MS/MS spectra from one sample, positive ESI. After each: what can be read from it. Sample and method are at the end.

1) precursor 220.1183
w (below 10%): 85.0281 [C4H5O2+], 56.0493 [C3H6N+], 174.1128, 68.0491 | m (10-30%): 55.0540 [C4H7+], 72.0805 [C4H10N+], 138.0914 [C8H12NO+ (CH6O4 lost)], 73.0645 [C4H9O+], 156.1019 [C8H14NO2+ (CH2O2 + H2O lost)], 130.0498 [C5H8NO3+ (C4H10O2 lost)], 102.0547 [C4H8NO2+] | s (above 30% of base peak): 84.0441 [C4H6NO+], 110.0962 [C7H12N+]
Likely formula C9H17NO5 ([M+H]+, ion C9H18NO5+). Likely class: Carboxylic acids and derivatives. Observed at 58 s.

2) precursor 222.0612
w (below 10%): 57.0332 [C3H5O+], 143.0337 [C6H7O4+ (CH5NO3 lost)], 116.0490, 56.9645, 55.0176 | m (10-30%): 69.0331 [C4H5O+], 85.0280 [C4H5O2+], 169.0129 [C7H5O5+ (2 H2O + NH3 lost)], 125.0229 [C6H5O3+ (CH7NO4 lost)], 176.0705 | s (above 30% of base peak): 97.0280 [C5H5O2+], 123.0072, 95.0124 [C5H3O2+], 141.0179 [C6H5O4+ (CH7NO3 lost)], 113.0229 [C5H5O3+]
Likely formula C7H8O7 ([M+NH4]+, ion C7H12NO7+). Observed at 59 s.

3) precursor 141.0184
w (below 10%): 117.9656, 69.0331 [C4H5O+ (C2O3 lost)], 141.0178 [precursor], 83.0123 [C4H3O2+ (C2H2O2 lost)], 55.0176 [C3H3O+ (C3H2O3 lost)], 57.9344, 67.0175 [C4H3O+ (C2H2O3 lost)], 55.9341, 55.9450, 56.9645, 116.9656, 106.0238, 81.0442, 98.9611, 51.0227 | m (10-30%): 97.0279 [C5H5O2+ (CO2 lost)] | s (above 30% of base peak): 123.0071, 95.0123 [C5H3O2+ (CH2O2 lost)]
Ion formula C6H5O4+; adduct and structure open. Observed at 59 s.

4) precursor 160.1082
w (below 10%): 71.0493 [C4H7O+ (C2H7N3O lost)], 125.0714 [C6H9N2O+ (H2O + NH3 lost)], 97.0762 [C5H9N2+ (CH5NO2 lost)], 72.9372, 104.0709 [C4H10NO2+ (C2H4N2 lost)], 100.0761 [C5H10NO+ (CH4N2O lost)], 113.9640, 70.0652, 160.1086 [precursor] | m (10-30%): 56.0496 [C3H6N+], 74.0602 [C3H8NO+ (C3H6N2O lost)], 74.0714, 91.0545, 68.0496 [C4H6N+ (C2H8N2O2 lost)] | s (above 30% of base peak): 87.0442 [C4H7O2+ (C2H7N3 lost)], 57.0448 [C2H5N2+], 86.0602 [C4H8NO+ (C2H6N2O lost)], 69.0336 [C4H5O+ (C2H9N3O lost)]
Likely formula C6H13N3O2 ([M+H]+, ion C6H14N3O2+). Likely class: Carboxylic acids and derivatives. Observed at 60 s.
Possible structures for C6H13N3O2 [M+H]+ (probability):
- 4-[(N'-methylcarbamimidoyl)amino]butanoic acid, CN=C(N)NCCCC(=O)O 0.28
- none of these 0.72

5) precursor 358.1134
w (below 10%): 91.0539 [C7H7+], 154.0858 [C8H12NO2+], 196.0965 [C10H14NO3+], 178.0860 [C10H12NO2+], 86.0597 [C4H8NO+], 236.0916, 119.0490, 245.1129 | m (10-30%): 138.0547 [C7H8NO2+], 312.1076 [C14H18NO7+ (CH2O2 lost)] | s (above 30% of base peak): 137.0594 [C8H9O2+]
The ion is best explained as C15H20NO9+. Observed at 60 s.

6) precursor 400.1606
w (below 10%): 175.0755 [C11H11O2+], 85.0283 [C4H5O2+], 220.0971 [C12H14NO3+], 221.0813, 136.0618 | m (10-30%): 151.0753 [C9H11O2+], 238.1077 [C12H16NO4+] | s (above 30% of base peak): 192.1019 [C11H14NO2+]
Ion formula C18H26NO9+; adduct and structure open. Observed at 60 s.

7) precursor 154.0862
w (below 10%): 65.0384 [C5H5+ (C3H7NO2 lost)] | m (10-30%): 119.0489 [C8H7O+ (H2O + NH3 lost)], 137.0595 [C8H9O2+ (NH3 lost)] | s (above 30% of base peak): 91.0539 [C7H7+ benzyl/tropylium]
Neutral formula C8H11NO2 ([M+H]+); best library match Dopamine, SMILES NCCc1ccc(O)c(O)c1. (Benzenoids > Phenols). Observed at 61 s.

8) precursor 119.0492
w (below 10%): 59.9299, 119.0487 [precursor] | m (10-30%): 58.0649, 60.0760, 59.0726 | s (above 30% of base peak): 91.0538 [C7H7+ (CO lost)], 65.0383 [C5H5+ (C3H2O lost)], 59.0682
Ion formula C8H7O+; adduct and structure open. May be an in-source fragment. Observed at 61 s.

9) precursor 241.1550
w (below 10%): 98.0960 [C6H12N+], 147.9654, 144.1014 [C7H14NO2+ (C5H7NO lost)], 85.9649, 67.9543, 105.9547, 87.9441, 71.9493, 129.9549, 143.9705 | m (10-30%): 128.1066 [C7H14NO+], 196.0965 [C10H14NO3+ (C2H7N lost)], 88.9520, 70.9414, 70.0647 [C4H8N+] | s (above 30% of base peak): 58.0648 [C3H8N+], 241.1547 [precursor], 84.0804 [C5H10N+]
Ion formula C12H21N2O3+; adduct and structure open. Likely class: Carboxylic acids and derivatives. Observed at 62 s.
Possible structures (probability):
- N,N-dimethyl-prolyl-proline, C[N+]1(C)CCCC1C(=O)N1CCCC1C(=O)O as [M]+ 0.30
- CN(C)CCC=CC(=O)N1CCCC1C(=O)O as [M+H]+ (in silico) 0.03
- none of these 0.67

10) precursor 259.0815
m (10-30%): 69.0331 [C4H5O+], 163.0387 [C9H7O3+ (C2H8O4 lost)], 97.0281 [C5H5O2+], 169.0491 [C8H9O4+ (C3H6O3 lost)], 55.0176 [C3H3O+], 57.0332 [C3H5O+], 81.0332 [C5H5O+], 111.0437 [C6H7O2+], 61.0281 [C2H5O2+], 68.9967 [C3HO2+], 99.0437 [C5H7O2+] | s (above 30% of base peak): 139.0386 [C7H7O3+], 151.0385 [C8H7O3+], 83.0488 [C5H7O+], 123.0437 [C7H7O2+], 85.0280 [C4H5O2+], 127.0385 [C6H7O3+], 177.0542 [C10H9O3+ (CH6O4 lost)]
Ion formula C11H15O7+; adduct and structure open. Observed at 68 s.

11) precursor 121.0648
w (below 10%): 121.0646 [precursor], 53.0384 [C4H5+ (C4H4O lost)], 51.0228 [C4H3+ (C4H6O lost)], 105.0445, 65.0384 [C5H5+ (C3H4O lost)] | m (10-30%): 93.0696 [C7H9+ (CO lost)], 77.0383 [C6H5+ (C2H4O lost)] | s (above 30% of base peak): 95.0488 [C6H7O+ (C2H2 lost)], 103.0539 [C8H7+ (H2O lost)], 91.0539 [C7H7+ (CH2O lost)]
Ion formula C8H9O+; adduct and structure open. Observed at 68 s.

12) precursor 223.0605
w (below 10%): 107.0488 [C7H7O+], 95.0488 [C6H7O+], 131.0492 [C9H7O+ (C2H4O4 lost)], 79.0538 [C6H7+], 91.0539 [C7H7+], 103.0543 [C8H7+], 177.0553 | m (10-30%): 81.0695, 68.9966 [C3HO2+], 149.0596 [C9H9O2+ (C2H2O3 lost)], 121.0645 [C8H9O+], 123.0438 [C7H7O2+], 176.0474, 137.0601 [C8H9O2+ (C3H2O3 lost)], 93.0700 [C7H9+], 121.0280 [C7H5O2+] | s (above 30% of base peak): 163.0387 [C9H7O3+ (C2H4O2 lost)], 55.0176 [C3H3O+]
Ion formula C11H11O5+; adduct and structure open. Observed at 69 s.

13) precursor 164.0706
w (below 10%): 90.9473, 147.0438 [C9H7O2+ (NH3 lost)], 109.0645 [C7H9O+ (C2HNO lost)], 72.9368, 146.0598 [C9H8NO+ (H2O lost)], 81.0694 [C6H9+ (C3HNO2 lost)], 54.0335 [C3H4N+], 117.9658, 116.9659, 94.0649 [C6H8N+ (C3H2O2 lost)], 123.0437 [C7H7O2+ (C2H3N lost)] | m (10-30%): 149.0470 [C8H7NO2+•], 119.0489 [C8H7O+ (CH3NO lost)], 55.9341, 118.0649 [C8H8N+ (CH2O2 lost)] | s (above 30% of base peak): 164.0704 [precursor], 137.0595 [C8H9O2+ (HCN lost)], 91.0539 [C7H7+ (C2H3NO2 lost)]
Ion formula C9H10NO2+; adduct and structure open. Observed at 71 s.

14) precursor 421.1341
m (10-30%): 175.0390 [C10H7O3+], 69.0333 [C4H5O+], 97.0282 [C5H5O2+], 217.0497 [C12H9O4+], 83.0489 [C5H7O+], 165.0546 [C9H9O3+], 223.0603 [C11H11O5+], 177.0546 [C10H9O3+], 189.0546 [C11H9O3+], 235.0603 | s (above 30% of base peak): 151.0388 [C8H7O3+], 169.0494 [C8H9O4+], 205.0495 [C11H9O4+], 193.0495 [C10H9O4+], 85.0282 [C4H5O2+], 163.0389 [C9H7O3+], 127.0387 [C6H7O3+], 139.0388 [C7H7O3+]
Likely formula C17H24O12 ([M+H]+, ion C17H25O12+). Likely class: Organooxygen compounds. Observed at 71 s.

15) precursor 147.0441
m (10-30%): 119.0487 [C8H7O+ (CO lost)], 65.0382 [C5H5+ (C4H2O2 lost)] | s (above 30% of base peak): 91.0538 [C7H7+ (C2O2 lost)]
Ion formula C9H7O2+; adduct and structure open. Observed at 72 s.

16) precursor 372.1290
w (below 10%): 169.0130 [C7H5O5+], 308.1130 [C15H18NO6+ (CH2O2 + H2O lost)], 222.0755 [C11H12NO4+], 136.0473, 280.1172 [C14H18NO5+ (C2H4O4 lost)], 176.0702 [C10H10NO2+], 221.0805 [C12H13O4+], 233.1040, 113.0238, 264.1234, 193.0858, 220.0973 | m (10-30%): 250.1071 [C13H16NO4+], 192.1017 [C11H14NO2+], 135.0439 [C8H7O2+], 175.0753 [C11H11O2+] | s (above 30% of base peak): 151.0751 [C9H11O2+], 326.1224 [C15H20NO7+ (CH2O2 lost)]
Ion formula C16H22NO9+; adduct and structure open. Observed at 73 s.

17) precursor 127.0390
w (below 10%): 55.0176 [C3H3O+ (C3H4O2 lost)], 68.9968 [C3HO2+ (C3H6O lost)], 99.0436 [C5H7O2+ (CO lost)], 98.9838, 53.0020 [C3HO+ (C3H6O2 lost)], 85.9451, 69.0331 [C4H5O+ (C2H2O2 lost)], 103.9556, 71.0488 [C4H7O+ (C2O2 lost)], 85.9627 | m (10-30%): 109.0280 [C6H5O2+ (H2O lost)], 56.9645, 84.9593 | s (above 30% of base peak): 81.0331 [C5H5O+ (CH2O2 lost)], 53.0383 [C4H5+ (C2H2O3 lost)], 67.9345, 55.9342, 127.0386 [precursor]
Ion formula C6H7O3+; adduct and structure open. Possibly an in-source product of scan 14. Observed at 73 s.

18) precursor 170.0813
m (10-30%): 105.9547, 69.9336, 124.0754 [C7H10NO+ (CH2O2 lost)], 68.0491 [C4H6N+], 92.0492 [C6H6N+ (C2H6O3 lost)], 87.9442, 56.9646, 118.9628, 128.9707, 69.0695 [C5H9+], 128.9505, 72.9368, 70.9415 | s (above 30% of base peak): 84.0440 [C4H6NO+ (C4H6O2 lost)], 96.0804 [C6H10N+ (C2H2O3 lost)], 56.0492 [C3H6N+], 55.9341, 93.0569 [C6H7N+•]
Ion formula C8H12NO3+; adduct and structure open. Observed at 79 s.
Possible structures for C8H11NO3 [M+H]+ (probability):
- prop-2-enyl (2S)-5-oxopyrrolidine-2-carboxylate, C=CCOC(=O)C1CCC(=O)N1 0.10
- 1-cyclopropyl-5-oxopyrrolidine-2-carboxylic acid, O=C(O)C1CCC(=O)N1C1CC1 0.08
- none of these 0.82

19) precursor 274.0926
w (below 10%): 87.0074 [C3H3O3+], 73.0645, 188.0910 | m (10-30%): 146.0808 [C6H12NO3+], 93.0331 [C6H5O+], 128.0702 [C6H10NO2+], 101.0593 [C5H9O2+], 111.0437 [C6H7O2+], 65.0383 [C5H5+] | s (above 30% of base peak): 60.0441 [C2H6NO+], 83.0488 [C5H7O+], 82.0648 [C5H8N+], 100.0753 [C5H10NO+], 110.0597 [C6H8NO+], 67.0539 [C5H7+], 142.0859 [C7H12NO2+], 56.0492 [C3H6N+]
Ion formula probably C11H16NO7+. Observed at 79 s.

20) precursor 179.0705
w (below 10%): 65.0383 [C5H5+], 114.9478, 68.9422, 96.9374, 92.0574, 132.9581, 95.0488 [C6H7O+ (C4H4O2 lost)], 136.0478, 138.0626, 137.0596, 55.0176, 83.9296, 136.0211, 135.0434 | m (10-30%): 55.9341 | s (above 30% of base peak): 91.0538 [C7H7+ (C3H4O3 lost)], 119.0488 [C8H7O+ (C2H4O2 lost)], 147.0436 [C9H7O2+ (CH4O lost)]
Ion formula C10H11O3+; adduct and structure open. Observed at 79 s.
Possible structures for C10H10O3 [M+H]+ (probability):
- Coniferyl aldehyde, COc1cc(C=CC=O)ccc1O 0.06
- CC=CC1=CC(=O)C(OC)=CC1=O (in silico) 0.05
- none of these 0.89

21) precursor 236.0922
w (below 10%): 236.0918 [precursor], 134.0598 | m (10-30%): 162.0547 [C9H8NO2+ (C3H6O2 lost)], 190.0860 [C11H12NO2+ (CH2O2 lost)] | s (above 30% of base peak): 218.0813 [C12H12NO3+ (H2O lost)]
Ion formula C12H14NO4+; adduct and structure open. Observed at 81 s.

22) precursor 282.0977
w (below 10%): 97.0282 [C5H5O2+], 91.0541 [C7H7+], 127.0387 [C6H7O3+], 81.0333 [C5H5O+], 194.0809 [C10H12NO3+ (C3H4O3 lost)], 109.0284 [C6H5O2+], 61.0284 [C2H5O2+], 211.1351, 85.0646 | m (10-30%): 134.0964 [C9H12N+], 236.0918 [C12H14NO4+ (CH2O2 lost)], 218.0814 [C12H12NO3+ (CH2O2 + H2O lost)], 69.0334 [C4H5O+], 119.0490 [C8H7O+] | s (above 30% of base peak): 176.0708 [C10H10NO2+], 222.0763 [C11H12NO4+ (C2H4O2 lost)], 151.0753 [C9H11O2+], 85.0283 [C4H5O2+]
Likely formula C13H15NO6 ([M+H]+, ion C13H16NO6+). Observed at 81 s.

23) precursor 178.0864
w (below 10%): 109.0646 [C7H9O+ (C3H3NO lost)], 68.0493 [C4H6N+], 91.0540 [C7H7+ (C3H5NO2 lost)], 143.0491 [C10H7O+ (H2O + NH3 lost)], 81.0696 [C6H9+ (C4H3NO2 lost)], 115.0541 [C9H7+ (CH5NO2 lost)], 162.0549 [C9H8NO2+ (CH4 lost)], 79.0540 [C6H7+ (C4H5NO2 lost)], 105.0697 [C8H9+ (C2H3NO2 lost)], 132.0807 [C9H10N+ (CH2O2 lost)], 55.9343, 160.0755 [C10H10NO+ (H2O lost)], 161.0596 [C10H9O2+ (NH3 lost)], 133.0646 [C9H9O+ (CH3NO lost)] | m (10-30%): 135.0439 [C8H7O2+ (C2H5N lost)], 163.0628 [C9H9NO2+•], 137.0596 [C8H9O2+ (C2H3N lost)] | s (above 30% of base peak): 178.0862 [precursor]
Ion formula C10H12NO2+; adduct and structure open. Observed at 82 s.

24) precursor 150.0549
m (10-30%): 150.0550 [precursor] | s (above 30% of base peak): 122.0599 [C7H8NO+ (CO lost)], 94.0649 [C6H8N+ (C2O2 lost)]
Ion formula C8H8NO2+; adduct and structure open. Likely class: Pyridines and derivatives. Observed at 82 s.

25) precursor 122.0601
w (below 10%): 68.0132 [C3H2NO+ (C4H6 lost)], 93.0576, 79.0543 [C6H7+ (HNCO lost)], 79.0418, 53.0388 [C4H5+ (C3H3NO lost)], 116.9664, 80.0496 [C5H6N+ (C2H2O lost)], 65.0386 [C5H5+ (C2H3NO lost)], 96.0446, 60.9865, 104.0087 | m (10-30%): 97.0079, 67.0543 [C5H7+ (C2HNO lost)], 95.0493 [C6H7O+ (HCN lost)], 62.9291 | s (above 30% of base peak): 94.0653 [C6H8N+ (CO lost)], 78.9972, 122.0604 [precursor]
Ion formula C7H8NO+; adduct and structure open. Observed at 82 s.

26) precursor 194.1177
w (below 10%): 144.0566, 129.0694 [C10H9+ (CH7NO2 lost)], 141.0697 [C11H9+ (2 H2O + NH3 lost)], 128.9863, 118.9542, 116.0617, 131.0488 [C9H7O+ (C2H9NO lost)], 82.9328, 137.0597 [C8H9O2+ (C3H7N lost)], 115.0538 [C9H7+ (C2H9NO2 lost)] | m (10-30%): 58.0649 [C3H8N+], 107.0489 [C7H7O+ (C4H9NO lost)], 177.0911 [C11H13O2+ (NH3 lost)], 170.9139 | s (above 30% of base peak): 131.0853 [C10H11+ (CH5NO2 lost)], 159.0802 [C11H11O+ (H2O + NH3 lost)], 135.0439 [C8H7O2+ (C3H9N lost)], 91.0539 [C7H7+]
Likely formula C11H15NO2 ([M+H]+, ion C11H16NO2+). Likely class: Tetrahydroisoquinolines. Observed at 84 s.
Possible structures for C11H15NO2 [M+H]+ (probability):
- 1,1-Dimethyl-1,2,3,4-tetrahydroisoquinoline-6,7-diol, CC1(C)NCCc2cc(O)c(O)cc21 0.10
- 1-ethyl-1,2,3,4-tetrahydroisoquinoline-6,7-diol, CCC1NCCc2cc(O)c(O)cc21 (in silico) 0.08
- 1-ethyl-1,2,3,4-tetrahydroisoquinoline-7,8-diol, CCC1NCCc2ccc(O)c(O)c21 0.05
- none of these 0.77

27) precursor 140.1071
w (below 10%): 70.0648 [C4H8N+ (C4H6O lost)], 56.0129 [C2H2NO+ (C6H12 lost)], 70.9415, 55.0177, 69.0332 | m (10-30%): 98.9553, 80.9447, 57.9346 | s (above 30% of base peak): 140.1067 [precursor], 98.0597 [C5H8NO+ (C3H6 lost)], 55.0540 [C4H7+ (C4H7NO lost)], 116.9659
Ion formula C8H14NO+; adduct and structure open. Observed at 84 s.

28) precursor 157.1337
w (below 10%): 74.9373, 72.0805 [C4H10N+ (C4H7NO lost)], 92.9479, 70.9416 | m (10-30%): 55.0541 [C4H7+], 53.9389 | s (above 30% of base peak): 140.1068 [C8H14NO+ (NH3 lost)], 98.0598 [C5H8NO+ (C3H9N lost)]
Likely formula C8H16N2O ([M+H]+, ion C8H17N2O+). Observed at 85 s.
Possible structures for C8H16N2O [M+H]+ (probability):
- N-(4-aminobutyl)cyclopropanecarboxamide, NCCCCNC(=O)C1CC1 (in silico) 0.10
- N-(4-aminobutyl)but-2-enamide, CC=CC(=O)NCCCCN (in silico) 0.03
- 1-(4-aminobutyl)pyrrolidin-2-one, NCCCCN1CCCC1=O 0.03
- none of these 0.84

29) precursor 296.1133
w (below 10%): 91.0541 [C7H7+], 187.0753 [C12H11O2+], 233.0817, 95.0494 [C6H7O+], 201.0544 [C12H9O3+ (C2H9NO3 lost)], 190.0857 [C11H12NO2+], 89.0132, 92.9330, 200.0705, 157.0628, 278.1026 | m (10-30%): 119.0485 [C8H7O+], 217.0734 [C12H11NO3+•], 216.8907 | s (above 30% of base peak): 151.0750 [C9H11O2+], 232.0968 [C13H14NO3+ (CH2O2 + H2O lost)], 250.1073 [C13H16NO4+ (CH2O2 lost)]
Likely formula C14H17NO6 ([M+H]+, ion C14H18NO6+). Observed at 85 s.

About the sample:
Organism: Piper arboreum
Sample metadata: method: Orbitrap ID-X, LC-MS/MS
Dataset: MZmine-GNPS FBMN-IIMN Workshop Prague 2021 Raw and Processeed Data
